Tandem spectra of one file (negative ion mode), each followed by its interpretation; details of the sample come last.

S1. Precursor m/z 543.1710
- mass=116.928, height=4
- mass=175.039, height=4 C10H7O3-
- mass=231.066, height=6 C13H11O4-
- mass=232.074, height=10 C13H12O4-•
- mass=247.097, height=22 C14H15O4-
- mass=273.076, height=3 C15H13O5-
- mass=275.093, height=11 C15H15O5-
- mass=303.087, height=53 C16H15O6-
- mass=315.086, height=4 C17H15O6-
- mass=333.097, height=28 C17H17O7-
- mass=345.096, height=4
- mass=423.129, height=14 C20H23O10-
- mass=453.140, height=3 C21H25O11- (C3H6O3 lost)
- mass=543.172, height=100 C24H31O14- (precursor)
Interpretation: Likely formula C24H32O14 ([M-H]-, ion C24H31O14-). (p = 0.99).
Chance of each structure for C24H32O14 [M-H]-: CC(C)c1cc(=O)c2c(O)c(C3OC(CO)C(O)C(O)C3O)c(O)c(C3OC(CO)C(O)C(O)C3O)c2o1 (in silico) 0.21 | none of these 0.79

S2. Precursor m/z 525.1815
- mass=57.034, height=13 C3H5O-
- mass=59.014, height=9 C2H3O2-
- mass=71.014, height=7 C3H3O2-
- mass=75.009, height=4
- mass=83.014, height=4
- mass=85.029, height=100 C4H5O2-
- mass=111.008, height=6 C5H3O3-
- mass=129.019, height=13 C5H5O4-
- mass=147.029, height=17 C5H7O5-
- mass=173.009, height=3
- mass=191.019, height=70 C6H7O7-
- mass=333.155, height=7 C15H25O8-
- mass=525.182, height=18 C21H33O15- (precursor)
Interpretation: Ion formula C21H33O15-; adduct and structure open. (p = 0.98).

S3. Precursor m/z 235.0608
- mass=93.034, height=6 C6H5O-
- mass=107.050, height=5 C7H7O-
- mass=119.050, height=3
- mass=135.045, height=100 C8H7O2-
- mass=147.081, height=7 C10H11O- (C2O4 lost)
- mass=151.040, height=4 C8H7O3- (C4H4O2 lost)
- mass=163.076, height=5 C10H11O2- (C2O3 lost)
- mass=191.071, height=87 C11H11O3- (CO2 lost)
- mass=192.075, height=5
- mass=207.103, height=3
- mass=235.061, height=10 C12H11O5- (precursor)
Interpretation: Likely formula C12H12O5 ([M-H]-, ion C12H11O5-). (p = 1.00).
Chance of each structure for C12H12O5 [M-H]-: Radicinin, CC=Cc1cc2c(c(=O)o1)C(=O)C(O)C(C)O2 0.14 | CC(C(=O)O)C1(C)C(=O)Oc2ccc(O)cc21 0.05 | 4-oxo-4-[5-(3-oxobut-1-enyl)furan-2-yl]butanoic acid, CC(=O)C=Cc1ccc(C(=O)CCC(=O)O)o1 0.03 | none of these 0.78
